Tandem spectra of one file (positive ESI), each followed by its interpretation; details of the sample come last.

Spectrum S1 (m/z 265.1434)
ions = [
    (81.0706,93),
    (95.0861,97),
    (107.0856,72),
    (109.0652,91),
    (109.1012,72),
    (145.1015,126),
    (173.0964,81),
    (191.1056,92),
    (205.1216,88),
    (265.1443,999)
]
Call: Ion formula C15H21O4+; adduct and structure open. Retention 636 s.
Fragment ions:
81.0706 C6H9+
95.0861 C7H11+
107.0856 C8H11+
109.0652 C7H9O+
109.1012 C8H13+
145.1015 C11H13+
173.0964 C12H13O+ loss of C3H8O3
265.1443 precursor

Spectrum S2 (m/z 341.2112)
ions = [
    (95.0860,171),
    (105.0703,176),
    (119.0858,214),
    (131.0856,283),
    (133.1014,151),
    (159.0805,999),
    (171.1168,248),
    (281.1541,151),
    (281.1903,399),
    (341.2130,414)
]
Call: Ion formula C22H29O3+; adduct and structure open. Retention 646 s.
Fragment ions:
95.0860 C7H11+
105.0703 C8H9+
119.0858 C9H11+
131.0856 C10H11+
133.1014 C10H13+
159.0805 C11H11O+
171.1168 C13H15+
281.1541 C19H21O2+ loss of C3H8O
281.1903 C20H25O+ loss of C2H4O2
341.2130 precursor

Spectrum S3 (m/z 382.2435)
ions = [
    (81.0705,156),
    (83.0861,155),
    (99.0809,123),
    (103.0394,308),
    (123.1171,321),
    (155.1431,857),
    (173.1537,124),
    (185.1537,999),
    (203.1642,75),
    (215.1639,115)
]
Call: Likely formula C17H32O8 ([M+NH4]+, ion C17H36NO8+). Retention 622 s.
Fragment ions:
81.0705 C6H9+
83.0861 C6H11+
99.0809 C6H11O+
103.0394 C4H7O3+
123.1171 C9H15+
155.1431 C10H19O+
173.1537 C10H21O2+
185.1537 C11H21O2+
203.1642 C11H23O3+
215.1639 C12H23O3+

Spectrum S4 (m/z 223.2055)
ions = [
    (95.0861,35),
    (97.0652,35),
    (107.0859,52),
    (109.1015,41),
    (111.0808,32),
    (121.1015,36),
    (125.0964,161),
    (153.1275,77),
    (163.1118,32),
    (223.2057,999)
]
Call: Likely formula C15H26O ([M+H]+, ion C15H27O+). Retention 651 s.
Structure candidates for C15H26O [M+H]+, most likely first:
3-heptyl-5,5-dimethylcyclohex-2-en-1-one, CCCCCCCC1=CC(=O)CC(C)(C)C1 43%
something else 57%
Fragment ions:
95.0861 C7H11+
97.0652 C6H9O+
107.0859 C8H11+
109.1015 C8H13+
111.0808 C7H11O+
121.1015 C9H13+
125.0964 C8H13O+ loss of C7H14
153.1275 C10H17O+ loss of C5H10
223.2057 precursor

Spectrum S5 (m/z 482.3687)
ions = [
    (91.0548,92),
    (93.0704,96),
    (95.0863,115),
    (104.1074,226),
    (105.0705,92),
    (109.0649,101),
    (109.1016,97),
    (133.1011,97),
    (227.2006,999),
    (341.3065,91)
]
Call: Ion formula C24H52NO8+; adduct and structure open. Retention 637 s.
Fragment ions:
91.0548 C7H7+
93.0704 C7H9+
95.0863 C7H11+
105.0705 C8H9+
109.0649 C7H9O+
109.1016 C8H13+
133.1011 C10H13+
227.2006 C14H27O2+
341.3065 C21H41O3+

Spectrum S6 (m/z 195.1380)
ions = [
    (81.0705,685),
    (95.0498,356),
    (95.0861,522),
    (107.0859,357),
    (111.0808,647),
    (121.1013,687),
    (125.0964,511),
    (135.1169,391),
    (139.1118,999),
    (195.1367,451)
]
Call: Likely formula C12H18O2 ([M+H]+, ion C12H19O2+). Retention 613 s.
Fragment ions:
81.0705 C6H9+
95.0498 C6H7O+
95.0861 C7H11+
107.0859 C8H11+ loss of C4H8O2
111.0808 C7H11O+ loss of C5H8O
121.1013 C9H13+ loss of C3H6O2
125.0964 C8H13O+ loss of C4H6O
135.1169 C10H15+ loss of C2H4O2
139.1118 C9H15O+ loss of C3H4O
195.1367 precursor

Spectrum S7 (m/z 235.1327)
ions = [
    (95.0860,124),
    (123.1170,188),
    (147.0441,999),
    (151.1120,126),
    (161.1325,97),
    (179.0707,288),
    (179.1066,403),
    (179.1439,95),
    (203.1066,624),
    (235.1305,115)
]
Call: Ion formula C14H19O3+; adduct and structure open. Retention 643 s.
Fragment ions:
95.0860 C7H11+
123.1170 C9H15+
147.0441 C9H7O2+ loss of C5H12O
151.1120 C10H15O+ loss of C4H4O2
161.1325 C12H17+ loss of C2H2O3
179.0707 C10H11O3+ loss of C4H8
179.1066 C11H15O2+ loss of C3H4O
179.1439 C12H19O+ loss of C2O2
203.1066 C13H15O2+ loss of CH4O

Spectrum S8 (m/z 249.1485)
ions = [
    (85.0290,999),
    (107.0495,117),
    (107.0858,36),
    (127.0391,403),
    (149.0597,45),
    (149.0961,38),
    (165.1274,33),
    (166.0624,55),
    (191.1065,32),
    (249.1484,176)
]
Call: Ion formula C15H21O3+; adduct and structure open. Retention 609 s.
Fragment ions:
85.0290 C4H5O2+
107.0495 C7H7O+
127.0391 C6H7O3+
149.0597 C9H9O2+
249.1484 precursor

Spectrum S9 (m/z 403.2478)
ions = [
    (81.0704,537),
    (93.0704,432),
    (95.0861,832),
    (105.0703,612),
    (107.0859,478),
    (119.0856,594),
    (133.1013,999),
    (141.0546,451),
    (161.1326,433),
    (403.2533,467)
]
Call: Ion formula C24H35O5+; adduct and structure open. Retention 629 s.
Fragment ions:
81.0704 C6H9+
93.0704 C7H9+
95.0861 C7H11+
105.0703 C8H9+
107.0859 C8H11+
119.0856 C9H11+
133.1013 C10H13+
141.0546 C7H9O3+
161.1326 C12H17+
403.2533 precursor

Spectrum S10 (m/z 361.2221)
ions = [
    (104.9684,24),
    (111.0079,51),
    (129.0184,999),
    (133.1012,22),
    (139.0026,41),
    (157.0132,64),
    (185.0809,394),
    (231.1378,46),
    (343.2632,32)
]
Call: Tributyl citrate, C18H32O7, [M+H]+, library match (level 2). SMILES C(CC)COC(=O)C(O)(CC(=O)OCCCC)CC(=O)OCCCC A positional isomer or stereoisomer could give the same spectrum. Retention 631 s.
Fragment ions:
111.0079 C5H3O3+
129.0184 C5H5O4+
157.0132 C6H5O5+
185.0809 C9H13O4+

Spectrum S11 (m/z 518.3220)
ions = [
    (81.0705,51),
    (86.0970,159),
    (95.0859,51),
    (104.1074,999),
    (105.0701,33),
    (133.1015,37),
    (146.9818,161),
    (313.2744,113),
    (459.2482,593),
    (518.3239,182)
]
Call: [M+Na]+ of C24H50NO7P. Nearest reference: LPC 16:0; the fit is partial. Compound class: lysophosphatidylcholine. Retention 614 s.
Fragment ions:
81.0705 C6H9+
86.0970 C5H12N+
95.0859 C7H11+
104.1074 C5H14NO+
146.9818 C2H5NaO4P+
313.2744 C19H37O3+
459.2482 C21H41NaO7P+ loss of C3H9N
518.3239 precursor

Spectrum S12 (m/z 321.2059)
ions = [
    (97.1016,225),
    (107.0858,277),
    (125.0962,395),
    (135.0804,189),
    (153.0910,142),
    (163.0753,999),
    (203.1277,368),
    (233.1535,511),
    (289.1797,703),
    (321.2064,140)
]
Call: Likely formula C19H28O4 ([M+H]+, ion C19H29O4+). Retention 650 s.
Fragment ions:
97.1016 C7H13+
107.0858 C8H11+
125.0962 C8H13O+
135.0804 C9H11O+
153.0910 C9H13O2+
163.0753 C10H11O2+
203.1277 C10H19O4+
233.1535 C15H21O2+ loss of C4H8O2
289.1797 C18H25O3+ loss of CH4O
321.2064 precursor

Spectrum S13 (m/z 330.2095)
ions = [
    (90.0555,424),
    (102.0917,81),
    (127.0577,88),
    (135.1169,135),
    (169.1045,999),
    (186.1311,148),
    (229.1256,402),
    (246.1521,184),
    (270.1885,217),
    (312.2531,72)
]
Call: Likely formula C17H31NO3S ([M+H]+, ion C17H32NO3S+). Retention 629 s.
Fragment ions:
90.0555 C3H8NO2+
102.0917 C5H12NO+
127.0577 C7H11S+
135.1169 C10H15+
169.1045 C10H17S+
186.1311 C10H20NS+
229.1256 C12H21O2S+
246.1521 C12H24NO2S+ loss of C5H8O
270.1885 C15H28NOS+ loss of C2H4O2

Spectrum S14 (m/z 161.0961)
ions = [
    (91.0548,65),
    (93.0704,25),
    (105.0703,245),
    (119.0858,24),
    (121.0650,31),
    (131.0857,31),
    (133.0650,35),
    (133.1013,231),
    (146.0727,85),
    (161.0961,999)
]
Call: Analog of 4-Phenyl-3-buten-2-one (CC(=O)C=Cc1ccccc1); mass difference +14.0157, +CH2. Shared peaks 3, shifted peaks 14. Formula C11H12O, [M+H]+. Suggests one more CH2 (methylated form or homolog). The link is tentative. Retention 621 s.
Fragment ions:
91.0548 C7H7+ loss of C4H6O
93.0704 C7H9+ loss of C4H4O
105.0703 C8H9+ loss of C3H4O
119.0858 C9H11+ loss of C2H2O
121.0650 C8H9O+ loss of C3H4
131.0857 C10H11+ loss of CH2O
133.1013 C10H13+ loss of CO
146.0727 C10H10O+•
161.0961 precursor

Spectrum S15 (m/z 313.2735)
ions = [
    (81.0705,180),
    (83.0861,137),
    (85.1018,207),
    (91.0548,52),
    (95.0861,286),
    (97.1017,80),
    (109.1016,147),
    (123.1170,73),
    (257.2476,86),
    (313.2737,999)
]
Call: Ion formula C19H37O3+; adduct and structure open. Retention 633 s.
Fragment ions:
81.0705 C6H9+
83.0861 C6H11+
85.1018 C6H13+
91.0548 C7H7+
95.0861 C7H11+
97.1017 C7H13+
109.1016 C8H13+
123.1170 C9H15+
257.2476 C16H33O2+ loss of C3H4O
313.2737 precursor

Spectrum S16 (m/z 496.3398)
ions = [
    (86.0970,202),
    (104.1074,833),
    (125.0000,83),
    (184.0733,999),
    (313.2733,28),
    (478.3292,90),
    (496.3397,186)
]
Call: [M+H]+ of LPC 16:0, C24H50NO7P (rule-based lipid annotation). Branching and the place of the chain on the backbone are not determined. Retention 615 s.
Fragment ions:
86.0970 C5H12N+
104.1074 C5H14NO+
125.0000 C2H6O4P+
184.0733 C5H15NO4P+
478.3292 C24H49NO6P+ loss of H2O
496.3397 precursor

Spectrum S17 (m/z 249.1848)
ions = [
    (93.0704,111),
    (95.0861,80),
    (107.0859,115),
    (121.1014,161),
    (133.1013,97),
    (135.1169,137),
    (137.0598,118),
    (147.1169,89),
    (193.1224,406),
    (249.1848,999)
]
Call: Ion formula C16H25O2+; adduct and structure open. Retention 623 s.
Fragment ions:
93.0704 C7H9+
95.0861 C7H11+
107.0859 C8H11+
121.1014 C9H13+
133.1013 C10H13+
135.1169 C10H15+
137.0598 C8H9O2+
147.1169 C11H15+
193.1224 C12H17O2+ loss of C4H8
249.1848 precursor

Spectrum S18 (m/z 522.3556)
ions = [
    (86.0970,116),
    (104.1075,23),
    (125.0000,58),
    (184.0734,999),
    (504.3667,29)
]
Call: LPC 18:1, C26H52NO7P, [M+H]+; lysophosphatidylcholine by its class-specific fragments. Double-bond position and branching are not determined. Retention 617 s.
Fragment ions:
86.0970 C5H12N+
125.0000 C2H6O4P+
184.0734 C5H15NO4P+

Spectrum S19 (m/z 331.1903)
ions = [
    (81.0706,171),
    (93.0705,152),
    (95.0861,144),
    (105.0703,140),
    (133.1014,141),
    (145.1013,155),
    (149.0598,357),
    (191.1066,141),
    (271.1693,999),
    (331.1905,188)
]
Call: Likely formula C20H26O4 ([M+H]+, ion C20H27O4+). Retention 623 s.
Fragment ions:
81.0706 C6H9+
93.0705 C7H9+
95.0861 C7H11+
105.0703 C8H9+
133.1014 C10H13+
145.1013 C11H13+
149.0598 C9H9O2+
191.1066 C12H15O2+
271.1693 C18H23O2+ loss of C2H4O2
331.1905 precursor

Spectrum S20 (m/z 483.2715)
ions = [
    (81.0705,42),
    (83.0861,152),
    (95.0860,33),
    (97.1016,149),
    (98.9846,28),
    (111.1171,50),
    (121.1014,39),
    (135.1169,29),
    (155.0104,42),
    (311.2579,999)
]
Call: Likely formula C22H43O9P ([M+H]+, ion C22H44O9P+). Likely class: Glycerophospholipids. Retention 617 s.
Fragment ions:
81.0705 C6H9+
83.0861 C6H11+
97.1016 C7H13+
111.1171 C8H15+
155.0104 C3H8O5P+
311.2579 C19H35O3+

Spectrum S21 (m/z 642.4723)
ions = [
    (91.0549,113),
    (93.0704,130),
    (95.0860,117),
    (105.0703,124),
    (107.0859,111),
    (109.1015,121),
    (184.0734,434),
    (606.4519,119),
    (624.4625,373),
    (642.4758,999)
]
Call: Level 4: C39H64NO6+. Retention 607 s.
Fragment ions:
91.0549 C7H7+
93.0704 C7H9+
95.0860 C7H11+
105.0703 C8H9+
107.0859 C8H11+
109.1015 C8H13+
184.0734 C9H12O4+•
606.4519 C39H60NO4+ loss of 2 H2O
624.4625 C39H62NO5+ loss of H2O
642.4758 precursor

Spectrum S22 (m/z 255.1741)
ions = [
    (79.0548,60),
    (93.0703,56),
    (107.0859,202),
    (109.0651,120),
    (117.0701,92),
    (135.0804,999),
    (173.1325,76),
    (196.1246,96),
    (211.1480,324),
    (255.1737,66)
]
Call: Ion formula C18H23O+; adduct and structure open. Retention 639 s.
Structure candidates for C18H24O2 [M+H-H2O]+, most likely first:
CC(=CC=CC(C)=CC(=O)O)C=C1CCCC(C)=C1C 15%
something else 85%
Fragment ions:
79.0548 C6H7+
93.0703 C7H9+
107.0859 C8H11+
109.0651 C7H9O+
117.0701 C9H9+
135.0804 C9H11O+
173.1325 C13H17+ loss of C5H6O
211.1480 C16H19+ loss of C2H4O
255.1737 precursor

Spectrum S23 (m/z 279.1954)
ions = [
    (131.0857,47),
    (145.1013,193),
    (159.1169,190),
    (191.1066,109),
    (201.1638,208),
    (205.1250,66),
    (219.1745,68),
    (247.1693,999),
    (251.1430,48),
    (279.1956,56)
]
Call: Ion formula C17H27O3+; adduct and structure open. Retention 620 s.
Fragment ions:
131.0857 C10H11+
145.1013 C11H13+
159.1169 C12H15+
191.1066 C12H15O2+ loss of C5H12O
201.1638 C15H21+ loss of C2H6O3
219.1745 C15H23O+ loss of C2H4O2
247.1693 C16H23O2+ loss of CH4O
279.1956 precursor

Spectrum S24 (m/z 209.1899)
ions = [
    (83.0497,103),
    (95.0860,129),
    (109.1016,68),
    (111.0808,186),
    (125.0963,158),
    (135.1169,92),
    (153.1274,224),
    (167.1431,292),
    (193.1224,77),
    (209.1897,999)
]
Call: Ion formula C14H25O+; adduct and structure open. Retention 626 s.
Fragment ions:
83.0497 C5H7O+
95.0860 C7H11+
109.1016 C8H13+
111.0808 C7H11O+ loss of C7H14
125.0963 C8H13O+ loss of C6H12
135.1169 C10H15+ loss of C4H10O
153.1274 C10H17O+ loss of C4H8
167.1431 C11H19O+ loss of C3H6
209.1897 precursor

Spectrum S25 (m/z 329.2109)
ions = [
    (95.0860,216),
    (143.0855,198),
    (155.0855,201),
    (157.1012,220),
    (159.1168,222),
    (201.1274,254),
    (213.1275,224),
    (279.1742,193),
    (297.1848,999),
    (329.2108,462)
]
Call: Ion formula C21H29O3+; adduct and structure open. Retention 636 s.
Fragment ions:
95.0860 C7H11+
143.0855 C11H11+
155.0855 C12H11+
157.1012 C12H13+
159.1168 C12H15+
201.1274 C14H17O+
213.1275 C15H17O+
279.1742 C20H23O+ loss of CH6O2
297.1848 C20H25O2+ loss of CH4O
329.2108 precursor

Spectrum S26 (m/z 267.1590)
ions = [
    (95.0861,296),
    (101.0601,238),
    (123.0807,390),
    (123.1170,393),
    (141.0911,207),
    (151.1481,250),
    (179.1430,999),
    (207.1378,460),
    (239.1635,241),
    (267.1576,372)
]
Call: Ion formula C15H23O4+; adduct and structure open. Retention 608 s.
Fragment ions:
95.0861 C7H11+
101.0601 C5H9O2+
123.0807 C8H11O+
123.1170 C9H15+
141.0911 C8H13O2+
151.1481 C11H19+
179.1430 C12H19O+ loss of C3H4O3
207.1378 C13H19O2+ loss of C2H4O2
267.1576 precursor

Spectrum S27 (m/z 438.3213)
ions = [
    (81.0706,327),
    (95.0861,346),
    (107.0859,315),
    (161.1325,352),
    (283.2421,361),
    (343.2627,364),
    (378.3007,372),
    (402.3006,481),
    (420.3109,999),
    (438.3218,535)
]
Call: Ion formula C25H44NO5+; adduct and structure open. Retention 646 s.
Fragment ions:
81.0706 C6H9+
95.0861 C7H11+
107.0859 C8H11+
161.1325 C12H17+
378.3007 C23H40NO3+ loss of C2H4O2
402.3006 C25H40NO3+ loss of 2 H2O
420.3109 C25H42NO4+ loss of H2O
438.3218 precursor

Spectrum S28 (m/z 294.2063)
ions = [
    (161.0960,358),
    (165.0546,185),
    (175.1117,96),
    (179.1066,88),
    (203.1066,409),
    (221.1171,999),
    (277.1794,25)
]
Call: Ion formula C17H28NO3+; adduct and structure open. Likely class: Benzene and substituted derivatives. Retention 621 s.
Fragment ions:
161.0960 C11H13O+
165.0546 C9H9O3+
175.1117 C12H15O+
179.1066 C11H15O2+
221.1171 C13H17O3+ loss of C4H11N

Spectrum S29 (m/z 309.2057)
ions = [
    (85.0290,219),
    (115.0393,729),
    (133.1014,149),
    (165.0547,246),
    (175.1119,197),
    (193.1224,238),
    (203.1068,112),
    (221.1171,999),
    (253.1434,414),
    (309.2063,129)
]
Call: Likely formula C18H28O4 ([M+H]+, ion C18H29O4+). Retention 614 s.
Fragment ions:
85.0290 C4H5O2+
115.0393 C5H7O3+
133.1014 C10H13+
165.0547 C9H9O3+
175.1119 C12H15O+
193.1224 C12H17O2+
221.1171 C13H17O3+ loss of C5H12O
253.1434 C14H21O4+ loss of C4H8
309.2063 precursor

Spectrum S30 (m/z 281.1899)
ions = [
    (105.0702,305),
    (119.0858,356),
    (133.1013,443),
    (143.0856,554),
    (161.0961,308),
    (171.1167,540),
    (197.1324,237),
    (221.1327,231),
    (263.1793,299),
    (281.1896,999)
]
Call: Ion formula C20H25O+; adduct and structure open. Retention 645 s.
Fragment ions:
105.0702 C8H9+
119.0858 C9H11+
133.1013 C10H13+
143.0856 C11H11+
161.0961 C11H13O+
171.1167 C13H15+
197.1324 C15H17+ loss of C5H8O
221.1327 C17H17+ loss of C3H8O
263.1793 C20H23+ loss of H2O
281.1896 precursor

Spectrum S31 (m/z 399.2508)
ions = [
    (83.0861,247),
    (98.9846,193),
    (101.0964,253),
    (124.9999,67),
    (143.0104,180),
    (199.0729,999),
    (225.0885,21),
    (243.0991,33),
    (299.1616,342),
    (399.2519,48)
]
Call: Level 2: Tri(butoxyethyl)phosphate | C18H39O7P | [M+H]+ | CCCCOCCOP(=O)(OCCOCCCC)OCCOCCCC. Retention 624 s.
Fragment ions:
83.0861 C6H11+
98.9846 H4O4P+
101.0964 C6H13O+ (piece *CCOCCCC)
124.9999 C2H6O4P+
143.0104 C2H8O5P+
199.0729 C6H16O5P+
225.0885 C8H18O5P+
243.0991 C8H20O6P+
299.1616 C12H28O6P+ (piece *OP(=O)(OCCOCCCC)OCCOCCCC)
399.2519 precursor

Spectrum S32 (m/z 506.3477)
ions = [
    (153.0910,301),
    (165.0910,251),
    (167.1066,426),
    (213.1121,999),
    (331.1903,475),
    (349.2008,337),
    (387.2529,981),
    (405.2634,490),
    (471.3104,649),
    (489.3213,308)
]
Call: Likely formula C29H44O6 ([M+NH4]+, ion C29H48NO6+). Retention 648 s.
Fragment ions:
153.0910 C9H13O2+
165.0910 C10H13O2+
167.1066 C10H15O2+
213.1121 C11H17O4+
331.1903 C20H27O4+
387.2529 C24H35O4+
471.3104 C29H43O5+ loss of H2O + NH3
489.3213 C29H45O6+ loss of NH3

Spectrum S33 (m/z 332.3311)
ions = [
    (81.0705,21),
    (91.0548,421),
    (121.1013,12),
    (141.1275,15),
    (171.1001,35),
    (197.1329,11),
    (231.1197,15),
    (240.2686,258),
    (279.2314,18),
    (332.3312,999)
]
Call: Benzyl-dimethyl-tetradecylammonium, CCCCCCCCCCCCCC[N+](C)(C)Cc1ccccc1 or a close isomer (C23H42N, [M]+). Likely class: Benzene and substituted derivatives. Retention 627 s.
Structure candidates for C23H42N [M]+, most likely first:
Benzyl-dimethyl-tetradecylammonium, CCCCCCCCCCCCCC[N+](C)(C)Cc1ccccc1 95%
something else 5%
Fragment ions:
81.0705 C6H9+
91.0548 C7H7+
240.2686 C16H34N+ loss of C7H8
332.3312 precursor

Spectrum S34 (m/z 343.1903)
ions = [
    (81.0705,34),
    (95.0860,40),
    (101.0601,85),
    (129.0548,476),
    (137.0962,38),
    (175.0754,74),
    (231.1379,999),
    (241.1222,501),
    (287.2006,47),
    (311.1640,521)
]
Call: Likely formula C21H26O4 ([M+H]+, ion C21H27O4+). Retention 628 s.
Fragment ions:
95.0860 C7H11+
101.0601 C5H9O2+
129.0548 C6H9O3+
175.0754 C11H11O2+
231.1379 C15H19O2+
241.1222 C16H17O2+
287.2006 C19H27O2+ loss of C2O2
311.1640 C20H23O3+ loss of CH4O

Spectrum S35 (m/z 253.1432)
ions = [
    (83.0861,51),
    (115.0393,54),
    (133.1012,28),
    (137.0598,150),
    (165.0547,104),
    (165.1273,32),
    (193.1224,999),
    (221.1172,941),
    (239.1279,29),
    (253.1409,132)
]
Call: Likely formula C14H20O4 ([M+H]+, ion C14H21O4+). Retention 632 s.
Structure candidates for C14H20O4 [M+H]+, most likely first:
COC(=O)CCC(=O)C1=C(C)C(=O)CCC1(C)C (in silico) 9%
COC(=O)C1(C)CC2C(=O)CC1(C)C(=O)C2(C)C 7%
something else 84%
Fragment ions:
83.0861 C6H11+
115.0393 C5H7O3+
137.0598 C8H9O2+
165.0547 C9H9O3+ loss of C5H12O
193.1224 C12H17O2+ loss of C2H4O2
221.1172 C13H17O3+ loss of CH4O

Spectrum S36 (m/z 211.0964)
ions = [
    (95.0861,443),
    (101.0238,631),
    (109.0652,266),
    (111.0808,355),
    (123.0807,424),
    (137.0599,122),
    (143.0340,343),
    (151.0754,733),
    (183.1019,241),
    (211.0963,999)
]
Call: Ion formula C11H15O4+; adduct and structure open. Retention 619 s.
Fragment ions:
95.0861 C7H11+
101.0238 C4H5O3+
109.0652 C7H9O+
111.0808 C7H11O+
123.0807 C8H11O+ loss of C3H4O3
137.0599 C8H9O2+ loss of C3H6O2
143.0340 C6H7O4+ loss of C5H8
151.0754 C9H11O2+ loss of C2H4O2
183.1019 C10H15O3+ loss of CO
211.0963 precursor

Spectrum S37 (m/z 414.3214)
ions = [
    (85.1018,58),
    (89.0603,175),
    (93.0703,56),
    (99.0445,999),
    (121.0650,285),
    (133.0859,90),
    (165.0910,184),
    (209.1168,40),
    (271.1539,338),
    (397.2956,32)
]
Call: Ion formula C23H44NO5+; adduct and structure open. Retention 643 s.
Fragment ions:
85.1018 C6H13+
93.0703 C7H9+
99.0445 C5H7O2+
121.0650 C8H9O+
165.0910 C10H13O2+
271.1539 C14H23O5+

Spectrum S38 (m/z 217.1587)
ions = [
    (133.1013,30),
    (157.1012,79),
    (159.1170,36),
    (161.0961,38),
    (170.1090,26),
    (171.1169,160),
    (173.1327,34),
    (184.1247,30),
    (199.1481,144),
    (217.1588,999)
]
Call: Ion formula C15H21O+; adduct and structure open. Retention 637 s.
Fragment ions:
133.1013 C10H13+ loss of C5H8O
157.1012 C12H13+ loss of C3H8O
159.1170 C12H15+ loss of C3H6O
161.0961 C11H13O+ loss of C4H8
170.1090 C13H14+•
171.1169 C13H15+ loss of C2H6O
173.1327 C13H17+ loss of C2H4O
184.1247 C14H16+•
199.1481 C15H19+ loss of H2O
217.1588 precursor

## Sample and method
Source given for the study: environmental samples
Instrument: Q Exactive
Preparation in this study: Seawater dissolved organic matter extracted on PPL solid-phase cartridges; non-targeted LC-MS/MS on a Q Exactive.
Setting: California Current Ecosystem, summer 2019
Material: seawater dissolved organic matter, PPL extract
Extract: PPL solid-phase extraction
Dataset: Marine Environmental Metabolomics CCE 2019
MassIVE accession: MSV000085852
